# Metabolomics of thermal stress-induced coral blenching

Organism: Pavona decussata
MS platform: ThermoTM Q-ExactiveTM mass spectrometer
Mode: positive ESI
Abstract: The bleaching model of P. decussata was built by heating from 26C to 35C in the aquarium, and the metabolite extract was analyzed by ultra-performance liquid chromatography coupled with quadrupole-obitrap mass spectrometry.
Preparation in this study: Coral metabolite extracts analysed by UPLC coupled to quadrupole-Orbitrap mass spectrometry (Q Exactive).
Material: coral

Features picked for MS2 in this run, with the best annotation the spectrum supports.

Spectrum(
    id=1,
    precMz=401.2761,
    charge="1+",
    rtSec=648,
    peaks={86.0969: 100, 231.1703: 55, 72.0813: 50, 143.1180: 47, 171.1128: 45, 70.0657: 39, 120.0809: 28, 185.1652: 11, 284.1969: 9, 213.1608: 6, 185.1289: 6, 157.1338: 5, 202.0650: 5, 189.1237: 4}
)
Ion C19H37N4O5+, likely [M+H]+ of C19H36N4O5; structure open.
Peak formulas, by exact mass: 70.0657 C4H8N+; 72.0813 C4H10N+; 86.0969 C5H12N+; 120.0809 C8H10N+; 143.1180 C7H15N2O+; 157.1338 C8H17N2O+; 171.1128 C8H15N2O2+; 185.1289 C9H17N2O2+; 185.1652 C10H21N2O+; 189.1237 C8H17N2O3+; 202.0650 C15H8N+; 213.1608 C11H21N2O2+; 231.1703 C11H23N2O3+; 284.1969 C14H26N3O3+

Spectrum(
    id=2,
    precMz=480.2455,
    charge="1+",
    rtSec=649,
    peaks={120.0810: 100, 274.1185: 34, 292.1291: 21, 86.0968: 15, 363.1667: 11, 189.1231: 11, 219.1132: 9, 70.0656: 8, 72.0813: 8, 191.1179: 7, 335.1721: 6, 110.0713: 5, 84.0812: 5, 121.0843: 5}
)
Ion C22H34N5O7+, likely [M+H]+ of C22H33N5O7; structure open.
Peak formulas, by exact mass: 70.0656 C4H8N+; 72.0813 C4H10N+; 84.0812 C5H10N+; 86.0968 C5H12N+; 110.0713 C5H8N3+; 120.0810 C8H10N+; 189.1231 C8H17N2O3+; 191.1179 C11H15N2O+; 219.1132 C12H15N2O2+; 274.1185 C14H16N3O3+; 292.1291 C14H18N3O4+; 335.1721 C16H23N4O4+; 363.1667 C17H23N4O5+

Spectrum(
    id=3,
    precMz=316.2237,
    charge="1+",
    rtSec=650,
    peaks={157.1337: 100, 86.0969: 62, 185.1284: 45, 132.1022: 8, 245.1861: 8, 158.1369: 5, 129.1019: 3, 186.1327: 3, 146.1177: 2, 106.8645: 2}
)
Ion C15H30N3O4+, likely [M+H]+ of C15H29N3O4; structure open.
Peak formulas, by exact mass: 86.0969 C5H12N+; 132.1022 C6H14NO2+; 157.1337 C8H17N2O+; 185.1284 C9H17N2O2+; 245.1861 C12H25N2O3+ loss of C3H5NO
Possible structures for C15H29N3O4 [M+H]+ (probability): Ala-Ile-Ile, CCC(C)C(NC(=O)C(NC(=O)C(C)N)C(C)CC)C(=O)O: 8%; Ala-Ile-Leu, CCC(C)C(NC(=O)C(C)N)C(=O)NC(CC(C)C)C(=O)O: 6%; Ala-Leu-Ile, CCC(C)C(NC(=O)C(CC(C)C)NC(=O)C(C)N)C(=O)O: 5%; Ala-Leu-Leu, CC(C)CC(NC(=O)C(CC(C)C)NC(=O)C(C)N)C(=O)O: 3%; other: 78%

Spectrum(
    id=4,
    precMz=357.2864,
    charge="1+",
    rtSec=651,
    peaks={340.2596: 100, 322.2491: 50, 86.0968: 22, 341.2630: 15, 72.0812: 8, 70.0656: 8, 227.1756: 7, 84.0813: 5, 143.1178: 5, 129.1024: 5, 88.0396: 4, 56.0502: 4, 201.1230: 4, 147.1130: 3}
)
Composition C18H37N4O3+; not identified further.
Peak formulas, by exact mass: 70.0656 C4H8N+; 72.0812 C4H10N+; 84.0813 C5H10N+; 86.0968 C5H12N+; 129.1024 C6H13N2O+; 143.1178 C7H15N2O+; 227.1756 C12H23N2O2+; 322.2491 C18H32N3O2+ loss of H2O + NH3; 340.2596 C18H34N3O3+ loss of NH3
Possible structures for C18H33N3O3 [M+NH4]+ (probability): O=C1CCCCCNC(=O)CCCCCNC(=O)CCCCCN1: 10%; 3,6,9-tris(2-methylpropyl)-1,4,7-triazonane-2,5,8-trione, CC(C)CC1NC(=O)C(CC(C)C)NC(=O)C(CC(C)C)NC1=O (in silico): 7%; other: 83%

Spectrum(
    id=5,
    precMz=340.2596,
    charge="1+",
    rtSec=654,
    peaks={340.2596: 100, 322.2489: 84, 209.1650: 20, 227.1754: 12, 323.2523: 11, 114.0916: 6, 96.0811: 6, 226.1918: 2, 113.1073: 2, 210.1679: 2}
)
Composition C18H34N3O3+; not identified further. Class: Lactams.
Peak formulas, by exact mass: 96.0811 C6H10N+; 114.0916 C6H12NO+; 209.1650 C12H21N2O+; 227.1754 C12H23N2O2+; 322.2489 C18H32N3O2+ loss of H2O; 340.2596 precursor

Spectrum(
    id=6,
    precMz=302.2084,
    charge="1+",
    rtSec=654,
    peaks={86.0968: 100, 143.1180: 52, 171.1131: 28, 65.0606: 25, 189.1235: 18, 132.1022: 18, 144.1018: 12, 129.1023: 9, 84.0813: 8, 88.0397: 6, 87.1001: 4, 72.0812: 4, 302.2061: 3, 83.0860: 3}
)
Ion C14H28N3O4+, likely [M+H]+ of C14H27N3O4; structure open.
Peak formulas, by exact mass: 84.0813 C5H10N+; 86.0968 C5H12N+; 88.0397 C3H6NO2+; 129.1023 C6H13N2O+; 132.1022 C6H14NO2+; 143.1180 C7H15N2O+; 144.1018 C7H14NO2+; 171.1131 C8H15N2O2+; 189.1235 C8H17N2O3+; 302.2061 precursor
Possible structures for C14H27N3O4 [M+H]+ (probability): Gly-Ile-Ile, CCC(C)C(NC(=O)C(NC(=O)CN)C(C)CC)C(=O)O: 17%; Gly-Leu-Ile, CCC(C)C(NC(=O)C(CC(C)C)NC(=O)CN)C(=O)O: 5%; Gly-Ile-Leu, CCC(C)C(NC(=O)CN)C(=O)NC(CC(C)C)C(=O)O: 4%; other: 74%

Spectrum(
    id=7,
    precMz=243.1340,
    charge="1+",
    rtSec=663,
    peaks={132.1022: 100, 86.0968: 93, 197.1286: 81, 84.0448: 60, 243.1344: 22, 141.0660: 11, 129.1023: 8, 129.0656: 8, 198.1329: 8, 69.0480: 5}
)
Ion C11H19N2O4+, likely [M+H]+ of C11H18N2O4; structure open. Class: Carboxylic acids and derivatives.
Peak formulas, by exact mass: 84.0448 C4H6NO+; 86.0968 C5H12N+; 129.0656 C5H9N2O2+; 129.1023 C6H13N2O+; 132.1022 C6H14NO2+; 141.0660 C6H9N2O2+; 197.1286 C10H17N2O2+ loss of CH2O2; 243.1344 precursor
Possible structures for C11H18N2O4 [M+H]+ (probability): 3-(5-butan-2-yl-3,6-dioxopiperazin-2-yl)propanoic acid, CCC(C)C1NC(=O)C(CCC(=O)O)NC1=O: 7%; PyroglutamylIsoleucine, CCC(C)C(NC(=O)C1CCC(=O)N1)C(=O)O: 6%; Pyroglutamylleucine, CC(C)CC(NC(=O)C1CCC(=O)N1)C(=O)O: 5%; other: 82%

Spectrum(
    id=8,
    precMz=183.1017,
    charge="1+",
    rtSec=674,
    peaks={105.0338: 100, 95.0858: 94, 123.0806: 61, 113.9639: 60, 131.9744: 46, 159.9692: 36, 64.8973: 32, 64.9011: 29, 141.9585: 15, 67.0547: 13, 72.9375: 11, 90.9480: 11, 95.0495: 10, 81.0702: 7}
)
Composition C10H15O3+; not identified further.
Peak formulas, by exact mass: 67.0547 C5H7+; 81.0702 C6H9+; 95.0495 C6H7O+ loss of C4H8O2; 95.0858 C7H11+ loss of C3H4O3; 105.0338 C7H5O+ loss of C3H10O2; 123.0806 C8H11O+ loss of C2H4O2
Possible structures for C10H14O3 [M+H]+ (probability): 3-oxaspiro[5.5]undecane-2,4-dione, O=C1CC2(CCCCC2)CC(=O)O1: 24%; other: 76%

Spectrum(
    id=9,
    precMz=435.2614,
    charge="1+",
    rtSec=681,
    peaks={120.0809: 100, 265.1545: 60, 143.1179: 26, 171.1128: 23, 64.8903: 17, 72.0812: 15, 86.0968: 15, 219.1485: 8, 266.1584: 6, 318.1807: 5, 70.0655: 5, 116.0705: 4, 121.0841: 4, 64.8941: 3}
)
Ion C22H35N4O5+, likely [M+H]+ of C22H34N4O5; structure open. Class: Polypeptides.
Peak formulas, by exact mass: 70.0655 C4H8N+; 72.0812 C4H10N+; 86.0968 C5H12N+; 116.0705 C5H10NO2+; 120.0809 C8H10N+; 143.1179 C7H15N2O+; 171.1128 C8H15N2O2+; 265.1545 C14H21N2O3+

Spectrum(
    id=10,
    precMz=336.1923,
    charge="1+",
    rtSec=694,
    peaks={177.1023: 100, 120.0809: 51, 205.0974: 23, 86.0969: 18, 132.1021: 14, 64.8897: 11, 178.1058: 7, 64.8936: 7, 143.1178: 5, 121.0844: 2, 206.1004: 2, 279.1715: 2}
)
Ion C17H26N3O4+, likely [M+H]+ of C17H25N3O4; structure open.
Peak formulas, by exact mass: 86.0969 C5H12N+; 120.0809 C8H10N+; 132.1021 C6H14NO2+; 143.1178 C7H15N2O+; 177.1023 C10H13N2O+; 205.0974 C11H13N2O2+
Possible structures for C17H25N3O4 [M+H]+ (probability): Gly-Phe-Leu, CC(C)CC(NC(=O)C(Cc1ccccc1)NC(=O)CN)C(=O)O: 20%; Gly-Phe-Ile, CCC(C)C(NC(=O)C(Cc1ccccc1)NC(=O)CN)C(=O)O: 6%; Phe-Gly-Leu, CC(C)CC(NC(=O)CNC(=O)C(N)Cc1ccccc1)C(=O)O: 3%; other: 71%

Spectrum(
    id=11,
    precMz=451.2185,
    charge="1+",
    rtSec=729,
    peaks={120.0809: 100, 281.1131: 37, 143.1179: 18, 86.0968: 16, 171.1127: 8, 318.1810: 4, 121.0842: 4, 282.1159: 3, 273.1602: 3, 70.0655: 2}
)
Ion C21H31N4O7+, likely [M+H]+ of C21H30N4O7; structure open. Class: Polypeptides.
Peak formulas, by exact mass: 86.0968 C5H12N+; 120.0809 C8H10N+; 143.1179 C7H15N2O+; 171.1127 C8H15N2O2+; 281.1131 C13H17N2O5+; 318.1810 C17H24N3O3+

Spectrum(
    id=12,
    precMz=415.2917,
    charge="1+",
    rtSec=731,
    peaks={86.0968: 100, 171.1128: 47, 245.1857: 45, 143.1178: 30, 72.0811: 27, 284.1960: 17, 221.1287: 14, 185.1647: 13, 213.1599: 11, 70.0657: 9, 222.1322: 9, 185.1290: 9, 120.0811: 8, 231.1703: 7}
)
Ion C20H39N4O5+, likely [M+H]+ of C20H38N4O5; structure open.
Peak formulas, by exact mass: 70.0657 C4H8N+; 72.0811 C4H10N+; 86.0968 C5H12N+; 120.0811 C8H10N+; 143.1178 C7H15N2O+; 171.1128 C8H15N2O2+; 185.1290 C9H17N2O2+; 185.1647 C10H21N2O+; 213.1599 C11H21N2O2+; 221.1287 C12H17N2O2+; 231.1703 C11H23N2O3+; 245.1857 C12H25N2O3+

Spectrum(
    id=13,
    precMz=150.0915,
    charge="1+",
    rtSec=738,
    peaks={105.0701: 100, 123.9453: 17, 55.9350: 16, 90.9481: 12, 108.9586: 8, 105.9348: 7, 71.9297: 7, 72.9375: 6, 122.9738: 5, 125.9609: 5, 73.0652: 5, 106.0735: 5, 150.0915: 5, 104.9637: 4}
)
Composition C9H12NO+; not identified further.
Peak formulas, by exact mass: 73.0652 C4H9O+ loss of C5H3N; 105.0701 C8H9+ loss of CH3NO; 150.0915 precursor

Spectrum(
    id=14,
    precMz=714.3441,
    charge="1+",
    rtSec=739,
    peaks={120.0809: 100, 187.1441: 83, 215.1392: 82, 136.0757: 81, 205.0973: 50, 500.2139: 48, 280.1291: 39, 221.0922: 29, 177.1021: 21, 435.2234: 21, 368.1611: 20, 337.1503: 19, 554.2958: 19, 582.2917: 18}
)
Ion C34H48N7O10+, likely [M+H]+ of C34H47N7O10; structure open.
Peak formulas, by exact mass: 120.0809 C8H10N+; 136.0757 C8H10NO+; 177.1021 C10H13N2O+; 187.1441 C9H19N2O2+; 205.0973 C11H13N2O2+; 215.1392 C10H19N2O3+; 221.0922 C11H13N2O3+; 280.1291 C13H18N3O4+; 368.1611 C20H22N3O4+; 500.2139 C24H30N5O7+

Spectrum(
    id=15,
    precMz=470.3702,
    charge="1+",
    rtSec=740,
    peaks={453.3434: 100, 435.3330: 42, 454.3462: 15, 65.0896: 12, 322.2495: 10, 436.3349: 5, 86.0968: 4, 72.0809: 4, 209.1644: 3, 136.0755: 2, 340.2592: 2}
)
Ion C24H48N5O4+, likely [M+NH4]+ of C24H44N4O4; structure open.
Peak formulas, by exact mass: 86.0968 C5H12N+; 322.2495 C18H32N3O2+; 435.3330 C24H43N4O3+ loss of H2O + NH3; 453.3434 C24H45N4O4+ loss of NH3
Possible structures for C24H44N4O4 [M+NH4]+ (probability): O=C1CCCCCNC(=O)CCCCCNC(=O)CCCCCNC(=O)CCCCCN1: 34%; CC(C)CC1NC(=O)C(CC(C)C)NC(=O)C(CC(C)C)NC(=O)C(CC(C)C)NC1=O: 6%; other: 60%

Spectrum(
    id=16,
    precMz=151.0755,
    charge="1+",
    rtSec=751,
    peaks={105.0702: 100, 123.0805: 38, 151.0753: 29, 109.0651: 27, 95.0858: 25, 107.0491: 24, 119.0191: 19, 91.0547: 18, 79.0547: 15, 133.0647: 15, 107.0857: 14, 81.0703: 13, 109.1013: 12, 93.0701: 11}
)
Composition C9H11O2+; not identified further.
Peak formulas, by exact mass: 79.0547 C6H7+ loss of C3H4O2; 81.0703 C6H9+ loss of C3H2O2; 91.0547 C7H7+ loss of C2H4O2; 93.0701 C7H9+ loss of C2H2O2; 95.0858 C7H11+ loss of C2O2; 105.0702 C8H9+ loss of CH2O2; 107.0491 C7H7O+ loss of C2H4O; 107.0857 C8H11+ loss of CO2; 109.0651 C7H9O+ loss of C2H2O; 123.0805 C8H11O+ loss of CO; 133.0647 C9H9O+ loss of H2O; 151.0753 precursor

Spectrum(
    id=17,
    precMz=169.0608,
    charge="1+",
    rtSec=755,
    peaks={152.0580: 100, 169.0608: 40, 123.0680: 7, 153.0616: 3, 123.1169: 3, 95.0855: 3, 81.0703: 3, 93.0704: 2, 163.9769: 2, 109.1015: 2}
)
Ion C7H9N2O3+, likely [M+H]+ of C7H8N2O3; structure open. Class: Benzene and substituted derivatives.
Peak formulas, by exact mass: 152.0580 C7H8N2O2+•; 169.0608 precursor
Possible structures for C7H8N2O3 [M+H]+ (probability): 2-methoxy-5-nitroaniline, COc1ccc([N+](=O)[O-])cc1N: 35%; 2-Methoxy-4-nitroaniline, COc1cc([N+](=O)[O-])ccc1N: 27%; other: 38%

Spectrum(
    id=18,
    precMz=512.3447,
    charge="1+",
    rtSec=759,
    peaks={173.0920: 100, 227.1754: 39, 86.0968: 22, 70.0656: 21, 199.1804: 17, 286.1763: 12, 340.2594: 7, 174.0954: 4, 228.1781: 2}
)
Ion C25H46N5O6+, likely [M+H]+ of C25H45N5O6; structure open. Class: Polypeptides.
Peak formulas, by exact mass: 70.0656 C4H8N+; 86.0968 C5H12N+; 173.0920 C7H13N2O3+; 199.1804 C11H23N2O+; 227.1754 C12H23N2O2+; 286.1763 C13H24N3O4+; 340.2594 C18H34N3O3+

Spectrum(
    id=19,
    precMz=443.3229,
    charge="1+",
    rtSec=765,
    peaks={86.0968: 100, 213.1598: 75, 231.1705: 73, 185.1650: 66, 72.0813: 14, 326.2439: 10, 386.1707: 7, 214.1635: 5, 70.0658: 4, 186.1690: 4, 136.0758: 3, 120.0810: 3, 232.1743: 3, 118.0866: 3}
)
Ion C22H43N4O5+, likely [M+H]+ of C22H42N4O5; structure open. Class: Polypeptides.
Peak formulas, by exact mass: 70.0658 C4H8N+; 72.0813 C4H10N+; 86.0968 C5H12N+; 185.1650 C10H21N2O+; 213.1598 C11H21N2O2+; 231.1705 C11H23N2O3+; 326.2439 C17H32N3O3+
Possible structures for C22H42N4O5 [M+H]+ (probability): CC(C)CC(NC(=O)C(NC(=O)C(CC(C)C)NC(=O)C(N)C(C)C)C(C)C)C(=O)O: 11%; other: 89%

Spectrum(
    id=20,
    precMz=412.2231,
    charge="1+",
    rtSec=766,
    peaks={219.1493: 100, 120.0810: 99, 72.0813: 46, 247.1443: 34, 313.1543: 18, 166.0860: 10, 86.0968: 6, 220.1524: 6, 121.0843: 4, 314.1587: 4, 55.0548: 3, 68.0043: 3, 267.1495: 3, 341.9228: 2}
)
Ion C23H30N3O4+, likely [M+H]+ of C23H29N3O4; structure open.
Peak formulas, by exact mass: 72.0813 C4H10N+; 86.0968 C5H12N+; 120.0810 C8H10N+; 166.0860 C9H12NO2+; 219.1493 C13H19N2O+; 247.1443 C14H19N2O2+; 313.1543 C18H21N2O3+ loss of C5H9NO
Possible structures for C23H29N3O4 [M+H]+ (probability): Val-Phe-Phe, CC(C)C(N)C(=O)NC(Cc1ccccc1)C(=O)NC(Cc1ccccc1)C(=O)O: 30%; Phe-Val-Phe, CC(C)C(NC(=O)C(N)Cc1ccccc1)C(=O)NC(Cc1ccccc1)C(=O)O: 4%; other: 66%

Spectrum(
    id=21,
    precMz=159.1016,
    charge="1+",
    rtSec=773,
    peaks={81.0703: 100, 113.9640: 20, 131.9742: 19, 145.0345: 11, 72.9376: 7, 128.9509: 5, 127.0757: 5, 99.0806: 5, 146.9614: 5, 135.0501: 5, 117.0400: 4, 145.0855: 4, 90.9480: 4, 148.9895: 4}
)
Ion C8H15O3+, likely [M+H]+ of C8H14O3; structure open.
Peak formulas, by exact mass: 81.0703 C6H9+ loss of C2H6O3; 99.0806 C6H11O+ loss of C2H4O2; 127.0757 C7H11O2+ loss of CH4O; 145.0855 C7H13O3+ loss of CH2

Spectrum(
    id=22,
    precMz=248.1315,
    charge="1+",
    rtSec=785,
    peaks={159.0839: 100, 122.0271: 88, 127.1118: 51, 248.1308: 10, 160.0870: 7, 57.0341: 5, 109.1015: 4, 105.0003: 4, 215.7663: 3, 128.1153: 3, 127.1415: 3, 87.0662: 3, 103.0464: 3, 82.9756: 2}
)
Ion C11H22NO3S+, likely [M+H]+ of C11H21NO3S; structure open. Class: Carboxylic acids and derivatives.
Peak formulas, by exact mass: 57.0341 C3H5O+; 109.1015 C8H13+; 122.0271 C3H8NO2S+; 127.1118 C8H15O+; 159.0839 C8H15OS+ loss of C3H7NO2; 248.1308 precursor
Possible structures for C11H21NO3S [M+H]+ (probability): CCCCCC(=O)CCSCC(N)C(=O)O (in silico): 10%; other: 90%

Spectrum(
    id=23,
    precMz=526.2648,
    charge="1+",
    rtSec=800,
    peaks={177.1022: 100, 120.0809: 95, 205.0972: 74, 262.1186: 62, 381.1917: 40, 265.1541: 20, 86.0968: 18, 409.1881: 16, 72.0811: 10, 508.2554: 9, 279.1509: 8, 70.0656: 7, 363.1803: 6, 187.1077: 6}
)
Level 3: related to the [M+H]+ ion of PheGlyGlyPhe, NC(Cc1ccccc1)C(=O)NCC(=O)NCC(=O)NC(Cc1ccccc1)C(=O)O, with +C5H9NO (+99.0684 Da). (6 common, 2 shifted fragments) So [M+H]+ of C27H35N5O6. The scaffold is a hypothesis.
Peak formulas, by exact mass: 120.0809 C8H10N+; 177.1022 C10H13N2O+; 205.0972 C11H13N2O2+; 262.1186 C13H16N3O3+; 265.1541 C12H19N5O2+•; 381.1917 C21H25N4O3+; 409.1881 C22H25N4O4+; 508.2554 C27H34N5O5+ loss of H2O

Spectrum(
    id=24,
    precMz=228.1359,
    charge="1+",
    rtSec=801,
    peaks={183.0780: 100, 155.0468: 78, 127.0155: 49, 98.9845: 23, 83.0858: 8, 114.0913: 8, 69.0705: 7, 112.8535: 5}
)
Ion C8H23NO4P+, likely [M+NH4]+ of C8H19O4P; structure open. Class: Organic phosphoric acids and derivatives.
Peak formulas, by exact mass: 69.0705 C5H9+; 83.0858 C6H11+; 98.9845 H4O4P+; 127.0155 C2H8O4P+; 155.0468 C4H12O4P+ loss of C4H11N; 183.0780 C6H16O4P+ loss of C2H7N
Possible structures for C8H19O4P [M+NH4]+ (probability): butyl diethyl phosphate, CCCCOP(=O)(OCC)OCC: 40%; diethyl 2-methylpropyl phosphate, CCOP(=O)(OCC)OCC(C)C: 3%; other: 57%

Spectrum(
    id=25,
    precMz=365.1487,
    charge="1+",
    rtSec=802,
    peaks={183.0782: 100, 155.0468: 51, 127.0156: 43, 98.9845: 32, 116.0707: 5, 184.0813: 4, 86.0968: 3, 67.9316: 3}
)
Composition C12H31O8P2+; not identified further. Class: Organic phosphoric acids and derivatives.
Peak formulas, by exact mass: 98.9845 H4O4P+; 127.0156 C2H8O4P+; 155.0468 C4H12O4P+; 183.0782 C6H16O4P+

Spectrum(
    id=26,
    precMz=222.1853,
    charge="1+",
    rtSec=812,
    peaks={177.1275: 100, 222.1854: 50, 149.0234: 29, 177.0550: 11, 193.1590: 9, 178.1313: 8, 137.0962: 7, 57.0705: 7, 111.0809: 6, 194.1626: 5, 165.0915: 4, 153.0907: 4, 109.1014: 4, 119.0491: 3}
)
Composition C14H24NO+; not identified further. Class: Benzene and substituted derivatives.
Peak formulas, by exact mass: 57.0705 C4H9+; 111.0809 C7H11O+; 137.0962 C9H13O+ loss of C5H11N; 177.1275 C12H17O+ loss of C2H7N; 193.1590 C13H21O+ loss of CH3N; 222.1854 precursor

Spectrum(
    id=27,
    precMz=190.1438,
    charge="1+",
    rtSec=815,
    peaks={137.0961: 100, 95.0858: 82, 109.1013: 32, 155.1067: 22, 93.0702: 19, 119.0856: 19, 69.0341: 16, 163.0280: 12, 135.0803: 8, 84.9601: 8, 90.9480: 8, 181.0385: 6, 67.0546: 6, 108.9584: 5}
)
Ion C9H20NO3+, likely [M+NH4]+ of C9H16O3; structure open.
Peak formulas, by exact mass: 67.0546 C5H7+; 69.0341 C4H5O+; 93.0702 C7H9+ loss of C2H11NO3; 95.0858 C7H11+ loss of C2H9NO3; 109.1013 C8H13+ loss of CH7NO3; 119.0856 C9H11+ loss of H9NO3; 137.0961 C9H13O+ loss of 2 H2O + NH3; 155.1067 C9H15O2+ loss of H2O + NH3

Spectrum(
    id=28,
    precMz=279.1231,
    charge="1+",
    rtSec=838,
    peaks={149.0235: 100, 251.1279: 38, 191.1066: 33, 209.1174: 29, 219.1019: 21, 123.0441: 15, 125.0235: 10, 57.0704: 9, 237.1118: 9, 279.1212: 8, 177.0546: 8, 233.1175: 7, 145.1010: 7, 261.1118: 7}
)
Ion C15H19O5+, likely [M+H]+ of C15H18O5; structure open.
Peak formulas, by exact mass: 57.0704 C4H9+; 123.0441 C7H7O2+; 125.0235 C6H5O3+; 145.1010 C11H13+; 149.0235 C8H5O3+; 177.0546 C10H9O3+; 191.1066 C12H15O2+ loss of C3H4O3; 209.1174 C12H17O3+ loss of C3H2O2; 219.1019 C13H15O3+ loss of C2H4O2; 233.1175 C14H17O3+ loss of CH2O2; 237.1118 C13H17O4+ loss of C2H2O; 251.1279 C14H19O4+ loss of CO; 279.1212 precursor

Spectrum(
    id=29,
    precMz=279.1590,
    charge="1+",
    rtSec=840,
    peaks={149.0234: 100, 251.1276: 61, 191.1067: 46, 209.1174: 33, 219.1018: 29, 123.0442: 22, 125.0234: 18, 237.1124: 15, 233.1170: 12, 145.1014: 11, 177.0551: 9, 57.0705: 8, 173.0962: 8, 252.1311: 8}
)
Ion C16H23O4+, likely [M+H]+ of C16H22O4; structure open.
Peak formulas, by exact mass: 57.0705 C4H9+; 123.0442 C7H7O2+; 125.0234 C6H5O3+; 145.1014 C11H13+; 149.0234 C8H5O3+; 173.0962 C12H13O+; 177.0551 C10H9O3+; 191.1067 C12H15O2+ loss of C4H8O2; 209.1174 C12H17O3+ loss of C4H6O; 219.1018 C13H15O3+ loss of C3H8O; 233.1170 C14H17O3+ loss of C2H6O; 237.1124 C13H17O4+ loss of C3H6; 251.1276 C14H19O4+ loss of C2H4
Possible structures for C16H22O4 [M+H]+ (probability): Dibutyl phthalate, CCCCOC(=O)c1ccccc1C(=O)OCCCC: 20%; CC1=CC2CC1C(C(=O)OC(C)C)=C2C(=O)OC(C)C: 6%; Dibutyl terephthalate, CCCCOC(=O)c1ccc(C(=O)OCCCC)cc1: 6%; di-sec-butyl phthalate, CCC(C)OC(=O)c1ccccc1C(=O)OC(C)CC: 4%; other: 64%

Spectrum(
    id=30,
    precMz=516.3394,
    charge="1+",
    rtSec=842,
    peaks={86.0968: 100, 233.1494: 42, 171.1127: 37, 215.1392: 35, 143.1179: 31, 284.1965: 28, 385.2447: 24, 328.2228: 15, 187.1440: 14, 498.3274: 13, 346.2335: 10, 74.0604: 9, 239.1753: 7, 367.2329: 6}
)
Ion C24H46N5O7+, likely [M+H]+ of C24H45N5O7; structure open. Class: Carboxylic acids and derivatives.
Peak formulas, by exact mass: 74.0604 C3H8NO+; 86.0968 C5H12N+; 143.1179 C7H15N2O+; 171.1127 C8H15N2O2+; 187.1440 C9H19N2O2+; 215.1392 C10H19N2O3+; 233.1494 C10H21N2O4+; 239.1753 C13H23N2O2+; 328.2228 C16H30N3O4+; 346.2335 C16H32N3O5+; 385.2447 C18H33N4O5+

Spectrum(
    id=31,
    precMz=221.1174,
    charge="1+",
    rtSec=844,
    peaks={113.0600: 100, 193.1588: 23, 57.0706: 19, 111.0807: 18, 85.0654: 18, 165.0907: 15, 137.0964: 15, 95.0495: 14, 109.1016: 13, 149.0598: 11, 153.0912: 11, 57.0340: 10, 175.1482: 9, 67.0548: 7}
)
Ion C13H17O3+, likely [M+H]+ of C13H16O3; structure open.
Peak formulas, by exact mass: 57.0340 C3H5O+; 57.0706 C4H9+; 67.0548 C5H7+; 85.0654 C5H9O+; 95.0495 C6H7O+; 109.1016 C8H13+; 111.0807 C7H11O+; 113.0600 C6H9O2+; 137.0964 C9H13O+ loss of C4H4O2; 149.0598 C9H9O2+ loss of C4H8O; 153.0912 C9H13O2+ loss of C4H4O; 165.0907 C10H13O2+ loss of C3H4O

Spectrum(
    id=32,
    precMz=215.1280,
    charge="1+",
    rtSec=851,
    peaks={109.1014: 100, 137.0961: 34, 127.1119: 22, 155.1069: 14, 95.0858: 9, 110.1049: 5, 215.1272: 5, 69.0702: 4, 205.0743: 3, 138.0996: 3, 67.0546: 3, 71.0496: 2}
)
Ion C11H19O4+, likely [M+H]+ of C11H18O4; structure open.
Peak formulas, by exact mass: 95.0858 C7H11+; 109.1014 C8H13+; 127.1119 C8H15O+ loss of C3H4O3; 137.0961 C9H13O+ loss of C2H6O3; 155.1069 C9H15O2+ loss of C2H4O2; 215.1272 precursor

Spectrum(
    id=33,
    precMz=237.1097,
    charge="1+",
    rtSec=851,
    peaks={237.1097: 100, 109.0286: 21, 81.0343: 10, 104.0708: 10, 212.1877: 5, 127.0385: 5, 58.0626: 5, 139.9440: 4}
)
Ion C11H18NaO4+, likely [M+Na]+ of C11H18O4; structure open. Another ion of the same compound would help confirm this.
Peak formulas, by exact mass: 81.0343 C5H5O+; 109.0286 C6H5O2+; 127.0385 C6H7O3+; 237.1097 precursor
